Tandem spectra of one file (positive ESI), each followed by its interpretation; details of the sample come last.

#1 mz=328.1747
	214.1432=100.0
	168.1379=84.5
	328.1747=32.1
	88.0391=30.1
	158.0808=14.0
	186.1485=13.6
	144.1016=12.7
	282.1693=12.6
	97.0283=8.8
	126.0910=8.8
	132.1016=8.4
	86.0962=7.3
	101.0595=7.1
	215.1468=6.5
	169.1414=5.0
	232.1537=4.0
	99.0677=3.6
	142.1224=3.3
Likely formula C16H25NO6 ([M+H]+, ion C16H26NO6+). (p = 0.96). tR 188 s.
Annotated peaks: 86.0962: C5H12N+; 88.0391: C3H6NO2+; 97.0283: C5H5O2+; 101.0595: C5H9O2+; 126.0910: C7H12NO+; 132.1016: C6H14NO2+ loss of C10H12O4; 144.1016: C7H14NO2+ loss of C9H12O4; 158.0808: C7H12NO3+ loss of C9H14O3; 168.1379: C10H18NO+ loss of C6H8O5; 186.1485: C10H20NO2+ loss of C6H6O4; 214.1432: C11H20NO3+ loss of C5H6O3; 232.1537: C11H22NO4+ loss of C5H4O2; 282.1693: C15H24NO4+ loss of CH2O2; 328.1747: C16H26NO6+ (precursor)

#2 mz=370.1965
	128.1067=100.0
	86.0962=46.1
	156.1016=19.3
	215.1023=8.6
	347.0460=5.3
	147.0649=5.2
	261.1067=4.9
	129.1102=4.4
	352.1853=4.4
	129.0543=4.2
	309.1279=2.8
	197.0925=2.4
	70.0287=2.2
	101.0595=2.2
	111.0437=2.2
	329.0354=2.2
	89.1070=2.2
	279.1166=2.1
Likely formula C17H27N3O6 ([M+H]+, ion C17H28N3O6+). (p = 0.86). tR 191 s.
Annotated peaks: 86.0962: C5H12N+; 128.1067: C7H14NO+; 129.0543: C6H9O3+; 147.0649: C6H11O4+; 156.1016: C8H14NO2+; 215.1023: C9H15N2O4+ loss of C8H13NO2; 261.1067: C10H17N2O6+ loss of C7H11N; 352.1853: C17H26N3O5+ loss of H2O

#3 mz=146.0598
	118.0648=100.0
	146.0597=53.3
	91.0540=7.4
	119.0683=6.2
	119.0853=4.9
Composition C9H8NO+; not identified further. (p = 1.00). tR 185 s.
Annotated peaks: 91.0540: C7H7+ loss of C2HNO; 118.0648: C8H8N+ loss of CO; 146.0597: C9H8NO+ (precursor)

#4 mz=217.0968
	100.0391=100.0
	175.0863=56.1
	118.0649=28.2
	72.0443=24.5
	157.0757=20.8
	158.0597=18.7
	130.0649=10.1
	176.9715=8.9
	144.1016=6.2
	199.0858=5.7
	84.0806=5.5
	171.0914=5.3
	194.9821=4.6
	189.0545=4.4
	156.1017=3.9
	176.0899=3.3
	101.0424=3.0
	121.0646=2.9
Composition C12H13N2O2+; not identified further. Class: Indoles and derivatives. (p = 1.00). tR 182 s.
Annotated peaks: 72.0443: C3H6NO+ loss of C9H7NO; 100.0391: C4H6NO2+ loss of C8H7N; 118.0649: C8H8N+ loss of C4H5NO2; 130.0649: C9H8N+ loss of C3H5NO2; 157.0757: C10H9N2+ loss of C2H4O2; 158.0597: C10H8NO+ loss of C2H5NO; 171.0914: C11H11N2+ loss of CH2O2; 175.0863: C10H11N2O+ loss of C2H2O; 199.0858: C12H11N2O+ loss of H2O

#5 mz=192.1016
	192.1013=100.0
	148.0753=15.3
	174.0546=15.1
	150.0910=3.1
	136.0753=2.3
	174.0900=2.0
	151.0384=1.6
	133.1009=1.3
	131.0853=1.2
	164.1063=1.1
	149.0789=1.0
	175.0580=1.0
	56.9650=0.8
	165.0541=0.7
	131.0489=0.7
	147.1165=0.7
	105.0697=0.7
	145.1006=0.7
Composition C11H14NO2+; not identified further. (p = 1.00). tR 182 s.
Annotated peaks: 105.0697: C8H9+ loss of C3H5NO2; 131.0489: C9H7O+ loss of C2H7NO; 131.0853: C10H11+ loss of CH3NO2; 133.1009: C10H13+ loss of CHNO2; 136.0753: C8H10NO+ loss of C3H4O; 148.0753: C9H10NO+ loss of C2H4O; 150.0910: C9H12NO+ loss of C2H2O; 164.1063: C10H14NO+ loss of CO; 174.0900: C11H12NO+ loss of H2O; 192.1013: C11H14NO2+ (precursor)

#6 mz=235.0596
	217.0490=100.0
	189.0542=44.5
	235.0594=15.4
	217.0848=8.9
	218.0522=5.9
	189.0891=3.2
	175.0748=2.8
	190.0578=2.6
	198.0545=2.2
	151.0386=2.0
Likely formula C12H10O5 ([M+H]+, ion C12H11O5+). (p = 0.94). tR 179 s.
Annotated peaks: 189.0542: C11H9O3+ loss of CH2O2; 217.0490: C12H9O4+ loss of H2O; 235.0594: C12H11O5+ (precursor)
Possible structures for C12H10O5 [M+H]+ (probability): Cc1cc(=O)c2c(CC(=O)O)cc(O)cc2o1: 0.12; Anhydrobrazilic Acid, COc1ccc2c(=O)c(CC(=O)O)coc2c1: 0.08; 6-acetyl-5,7-dihydroxy-2-methylchromen-4-one, CC(=O)c1c(O)cc2oc(C)cc(=O)c2c1O: 0.04; something else: 0.76

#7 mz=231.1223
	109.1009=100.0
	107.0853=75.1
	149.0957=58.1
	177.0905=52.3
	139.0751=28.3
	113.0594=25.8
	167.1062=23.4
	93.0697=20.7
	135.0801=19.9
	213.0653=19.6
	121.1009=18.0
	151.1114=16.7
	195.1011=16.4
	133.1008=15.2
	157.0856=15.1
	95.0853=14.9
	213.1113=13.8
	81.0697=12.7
Likely formula C11H18O5 ([M+H]+, ion C11H19O5+). (p = 0.91). tR 187 s.
Annotated peaks: 81.0697: C6H9+ loss of C5H10O5; 93.0697: C7H9+ loss of C4H10O5; 95.0853: C7H11+ loss of C4H8O5; 107.0853: C8H11+ loss of C3H8O5; 109.1009: C8H13+ loss of C3H6O5; 113.0594: C6H9O2+ loss of C5H10O3; 121.1009: C9H13+ loss of C2H6O5; 133.1008: C10H13+ loss of CH6O5; 135.0801: C9H11O+ loss of C2H8O4; 139.0751: C8H11O2+ loss of C3H8O3; 149.0957: C10H13O+ loss of CH6O4; 151.1114: C10H15O+ loss of CH4O4; 157.0856: C8H13O3+ loss of C3H6O2; 167.1062: C10H15O2+ loss of CH2O2 + H2O; 177.0905: C11H13O2+ loss of 3 H2O; 195.1011: C11H15O3+ loss of 2 H2O; 213.1113: C11H17O4+ loss of H2O

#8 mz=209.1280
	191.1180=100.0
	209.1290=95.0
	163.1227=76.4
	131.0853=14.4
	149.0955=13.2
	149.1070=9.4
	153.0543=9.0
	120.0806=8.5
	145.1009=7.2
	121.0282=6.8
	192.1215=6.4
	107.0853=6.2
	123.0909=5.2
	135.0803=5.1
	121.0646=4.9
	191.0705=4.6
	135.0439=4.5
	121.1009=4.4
Composition C11H17N2O2+; not identified further. (p = 0.99). tR 182 s.
Annotated peaks: 107.0853: C8H11+ loss of C3H6N2O2; 120.0806: C8H10N+ loss of C3H7NO2; 121.0282: C7H5O2+ loss of C4H12N2; 121.0646: C8H9O+ loss of C3H8N2O; 121.1009: C9H13+ loss of C2H4N2O2; 123.0909: C7H11N2+ loss of C4H6O2; 131.0853: C10H11+ loss of CH6N2O2; 135.0439: C8H7O2+ loss of C3H10N2; 135.0803: C9H11O+ loss of C2H6N2O; 149.0955: C10H13O+ loss of CH4N2O; 149.1070: C9H13N2+ loss of C2H4O2; 163.1227: C10H15N2+ loss of CH2O2; 191.1180: C11H15N2O+ loss of H2O; 209.1290: C11H17N2O2+ (precursor)

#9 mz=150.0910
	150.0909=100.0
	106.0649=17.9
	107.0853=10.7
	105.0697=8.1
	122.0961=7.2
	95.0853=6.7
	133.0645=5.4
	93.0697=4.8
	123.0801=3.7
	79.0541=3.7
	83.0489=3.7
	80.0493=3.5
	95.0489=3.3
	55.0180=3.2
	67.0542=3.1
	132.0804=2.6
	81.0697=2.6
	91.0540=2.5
Composition C9H12NO+; not identified further. (p = 0.99). tR 186 s.
Annotated peaks: 55.0180: C3H3O+ loss of C6H9N; 67.0542: C5H7+ loss of C4H5NO; 79.0541: C6H7+ loss of C3H5NO; 80.0493: C5H6N+ loss of C4H6O; 81.0697: C6H9+ loss of C3H3NO; 83.0489: C5H7O+ loss of C4H5N; 91.0540: C7H7+ loss of C2H5NO; 93.0697: C7H9+ loss of C2H3NO; 95.0489: C6H7O+ loss of C3H5N; 95.0853: C7H11+ loss of C2HNO; 105.0697: C8H9+ loss of CH3NO; 106.0649: C7H8N+ loss of C2H4O; 107.0853: C8H11+ loss of HNCO; 122.0961: C8H12N+ loss of CO; 123.0801: C8H11O+ loss of HCN; 132.0804: C9H10N+ loss of H2O; 133.0645: C9H9O+ loss of NH3; 150.0909: C9H12NO+ (precursor)

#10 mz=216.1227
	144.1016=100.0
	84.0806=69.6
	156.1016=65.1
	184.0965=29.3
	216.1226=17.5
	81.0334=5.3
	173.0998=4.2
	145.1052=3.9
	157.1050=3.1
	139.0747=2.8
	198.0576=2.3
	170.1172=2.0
Composition C10H18NO4+; not identified further. (p = 1.00). tR 174 s.
Annotated peaks: 81.0334: C5H5O+ loss of C5H13NO3; 84.0806: C5H10N+ loss of C5H8O4; 144.1016: C7H14NO2+ loss of C3H4O2; 156.1016: C8H14NO2+ loss of C2H4O2; 184.0965: C9H14NO3+ loss of CH4O; 216.1226: C10H18NO4+ (precursor)

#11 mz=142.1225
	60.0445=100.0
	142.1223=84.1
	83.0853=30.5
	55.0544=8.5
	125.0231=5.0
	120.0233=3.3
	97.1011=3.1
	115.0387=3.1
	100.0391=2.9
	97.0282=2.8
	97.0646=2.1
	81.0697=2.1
Likely formula C8H15NO ([M+H]+, ion C8H16NO+). (p = 0.93). tR 171 s.
Annotated peaks: 55.0544: C4H7+ loss of C4H9NO; 60.0445: C2H6NO+ loss of C6H10; 83.0853: C6H11+ loss of C2H5NO; 142.1223: C8H16NO+ (precursor)
Possible structures for C8H15NO [M+H]+ (probability): N-Cyclohexylacetamide, CC(=O)NC1CCCCC1: 0.47; something else: 0.53

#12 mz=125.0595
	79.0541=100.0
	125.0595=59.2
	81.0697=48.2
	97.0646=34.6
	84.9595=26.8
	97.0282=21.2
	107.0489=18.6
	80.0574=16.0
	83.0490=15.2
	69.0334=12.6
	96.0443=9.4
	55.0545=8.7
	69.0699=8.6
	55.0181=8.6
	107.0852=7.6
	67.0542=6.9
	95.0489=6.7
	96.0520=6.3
Composition C7H9O2+; not identified further. (p = 1.00). tR 184 s.
Annotated peaks: 55.0181: C3H3O+ loss of C4H6O; 55.0545: C4H7+ loss of C3H2O2; 67.0542: C5H7+ loss of C2H2O2; 69.0334: C4H5O+ loss of C3H4O; 69.0699: C5H9+ loss of C2O2; 79.0541: C6H7+ loss of CH2O2; 81.0697: C6H9+ loss of CO2; 83.0490: C5H7O+ loss of C2H2O; 95.0489: C6H7O+ loss of CH2O; 97.0282: C5H5O2+ loss of C2H4; 97.0646: C6H9O+ loss of CO; 107.0489: C7H7O+ loss of H2O; 125.0595: C7H9O2+ (precursor)

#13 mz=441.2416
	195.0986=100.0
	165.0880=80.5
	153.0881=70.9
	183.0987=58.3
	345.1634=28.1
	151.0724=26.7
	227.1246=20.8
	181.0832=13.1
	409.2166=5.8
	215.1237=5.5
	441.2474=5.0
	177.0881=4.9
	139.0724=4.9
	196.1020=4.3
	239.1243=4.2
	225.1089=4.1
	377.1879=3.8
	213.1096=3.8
No annotation. tR 174 s.

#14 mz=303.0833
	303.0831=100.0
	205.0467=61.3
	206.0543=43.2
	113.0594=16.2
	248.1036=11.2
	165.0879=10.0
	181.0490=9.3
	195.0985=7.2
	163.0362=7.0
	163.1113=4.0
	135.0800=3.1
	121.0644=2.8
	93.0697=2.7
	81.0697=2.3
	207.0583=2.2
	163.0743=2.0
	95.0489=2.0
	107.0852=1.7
Likely formula C14H16O6 ([M+Na]+, ion C14H16NaO6+). (p = 0.95). tR 192 s.
Annotated peaks: 93.0697: C7H9+; 113.0594: C6H9O2+ loss of C8H7NaO4; 121.0644: C8H9O+ loss of C6H7NaO5; 135.0800: C9H11O+ loss of C5H5NaO5; 163.0362: C7H8NaO3+ loss of C7H8O3; 163.1113: C11H15O+ loss of C3HNaO5; 181.0490: C9H9O4+ loss of C5H7NaO2; 205.0467: C9H10NaO4+ loss of C5H6O2; 206.0543: C9H11NaO4+•; 303.0831: C14H16NaO6+ (precursor)
Possible structures for C14H16O6 [M+Na]+ (probability): COc1cc(C(C)(O)C2OC(=O)C=C2C)oc(=O)c1C (in silico): 0.14; COC1=CC(=O)OC2(C)C1C1C(OC)=CC(=O)OC12C: 0.04; something else: 0.82

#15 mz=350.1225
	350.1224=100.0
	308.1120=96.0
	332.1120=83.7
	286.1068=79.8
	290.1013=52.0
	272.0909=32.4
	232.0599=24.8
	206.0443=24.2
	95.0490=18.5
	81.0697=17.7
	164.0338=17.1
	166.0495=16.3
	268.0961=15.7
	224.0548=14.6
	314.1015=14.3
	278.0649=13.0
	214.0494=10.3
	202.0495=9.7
Likely formula C17H19NO7 ([M+H]+, ion C17H20NO7+). (p = 0.95). tR 179 s.
Annotated peaks: 81.0697: C6H9+; 95.0490: C6H7O+; 164.0338: C8H6NO3+ loss of C9H14O4; 166.0495: C8H8NO3+ loss of C9H12O4; 202.0495: C11H8NO3+ loss of C6H12O4; 206.0443: C10H8NO4+ loss of C7H12O3; 214.0494: C12H8NO3+ loss of C5H12O4; 224.0548: C10H10NO5+ loss of C7H10O2; 232.0599: C12H10NO4+ loss of C5H10O3; 268.0961: C16H14NO3+ loss of CH6O4; 272.0909: C15H14NO4+ loss of C2H6O3; 278.0649: C13H12NO6+ loss of C4H8O; 286.1068: C16H16NO4+ loss of CH2O2 + H2O; 290.1013: C15H16NO5+ loss of C2H4O2; 308.1120: C15H18NO6+ loss of C2H2O; 314.1015: C17H16NO5+ loss of 2 H2O; 332.1120: C17H18NO6+ loss of H2O; 350.1224: C17H20NO7+ (precursor)

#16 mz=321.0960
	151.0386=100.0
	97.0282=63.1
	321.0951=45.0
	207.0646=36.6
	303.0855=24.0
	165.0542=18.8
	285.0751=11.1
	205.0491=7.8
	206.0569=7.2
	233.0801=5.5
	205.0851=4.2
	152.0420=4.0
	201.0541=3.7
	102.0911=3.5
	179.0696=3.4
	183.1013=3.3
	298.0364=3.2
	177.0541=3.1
Likely formula C16H16O7 ([M+H]+, ion C16H17O7+). (p = 0.87). tR 189 s.
Annotated peaks: 97.0282: C5H5O2+; 151.0386: C8H7O3+ loss of C8H10O4; 165.0542: C9H9O3+ loss of C7H8O4; 205.0491: C11H9O4+ loss of C5H8O3; 205.0851: C12H13O3+ loss of C4H4O4; 207.0646: C11H11O4+ loss of C5H6O3; 233.0801: C13H13O4+ loss of C3H4O3; 285.0751: C16H13O5+ loss of 2 H2O; 303.0855: C16H15O6+ loss of H2O; 321.0951: C16H17O7+ (precursor)

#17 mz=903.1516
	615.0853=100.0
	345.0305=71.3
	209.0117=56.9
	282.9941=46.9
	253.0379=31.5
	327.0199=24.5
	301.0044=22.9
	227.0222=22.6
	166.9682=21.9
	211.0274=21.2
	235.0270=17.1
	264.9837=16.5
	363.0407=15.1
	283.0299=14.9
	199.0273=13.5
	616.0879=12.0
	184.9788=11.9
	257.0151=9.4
No confident match or formula. tR 175 s.

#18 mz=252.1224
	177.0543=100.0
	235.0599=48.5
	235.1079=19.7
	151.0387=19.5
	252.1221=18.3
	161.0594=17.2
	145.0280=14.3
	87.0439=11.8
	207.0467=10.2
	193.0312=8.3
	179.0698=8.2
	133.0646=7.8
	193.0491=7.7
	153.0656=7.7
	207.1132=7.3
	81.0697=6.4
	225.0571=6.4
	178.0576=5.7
Composition C13H18NO4+; not identified further. (p = 0.97). tR 174 s.
Annotated peaks: 81.0697: C6H9+ loss of C7H9NO4; 87.0439: C4H7O2+ loss of C9H11NO2; 133.0646: C9H9O+ loss of C4H9NO3; 151.0387: C8H7O3+ loss of C5H11NO; 161.0594: C10H9O2+ loss of C3H9NO2; 177.0543: C10H9O3+ loss of C3H9NO; 179.0698: C10H11O3+ loss of C3H7NO; 193.0491: C10H9O4+ loss of C3H9N; 252.1221: C13H18NO4+ (precursor)

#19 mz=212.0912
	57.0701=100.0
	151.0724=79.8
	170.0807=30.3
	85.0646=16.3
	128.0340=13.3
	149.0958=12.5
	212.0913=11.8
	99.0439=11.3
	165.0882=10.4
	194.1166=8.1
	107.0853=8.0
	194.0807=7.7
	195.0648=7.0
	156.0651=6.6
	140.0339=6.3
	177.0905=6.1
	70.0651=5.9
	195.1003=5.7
Composition C10H14NO4+; not identified further. (p = 1.00). tR 183 s.
Annotated peaks: 57.0701: C4H9+ loss of C6H5NO4; 70.0651: C4H8N+ loss of C6H6O4; 85.0646: C5H9O+ loss of C5H5NO3; 99.0439: C5H7O2+ loss of C5H7NO2; 107.0853: C8H11+ loss of C2H3NO4; 128.0340: C5H6NO3+ loss of C5H8O; 140.0339: C6H6NO3+ loss of C4H8O; 156.0651: C7H10NO3+ loss of C3H4O; 170.0807: C8H12NO3+ loss of C2H2O; 194.0807: C10H12NO3+ loss of H2O; 195.0648: C10H11O4+ loss of NH3; 212.0913: C10H14NO4+ (precursor)

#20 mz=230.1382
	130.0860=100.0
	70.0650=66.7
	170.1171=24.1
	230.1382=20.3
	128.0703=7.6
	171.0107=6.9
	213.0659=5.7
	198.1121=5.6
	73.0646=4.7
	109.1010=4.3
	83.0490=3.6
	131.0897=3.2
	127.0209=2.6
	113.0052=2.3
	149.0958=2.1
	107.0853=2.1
Likely formula C11H19NO4 ([M+H]+, ion C11H20NO4+). (p = 0.97). tR 190 s.
Annotated peaks: 70.0650: C4H8N+ loss of C7H12O4; 73.0646: C4H9O+ loss of C7H11NO3; 109.1010: C8H13+ loss of C3H7NO4; 128.0703: C6H10NO2+ loss of C5H10O2; 130.0860: C6H12NO2+ loss of C5H8O2; 170.1171: C9H16NO2+ loss of C2H4O2; 198.1121: C10H16NO3+ loss of CH4O; 230.1382: C11H20NO4+ (precursor)
Possible structures for C11H19NO4 [M+H]+ (probability): COC(=O)C1CCCN1C(=O)C(O)C(C)C (in silico): 0.13; something else: 0.87

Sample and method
Species: Alternaria
Mass spectrometer: Q Exactive
Material: fungal culture extract
Method: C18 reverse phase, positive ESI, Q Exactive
Extract: ethyl acetate
Time: 3 weeks
Title: Chemical and Genetic Fungal Diversity
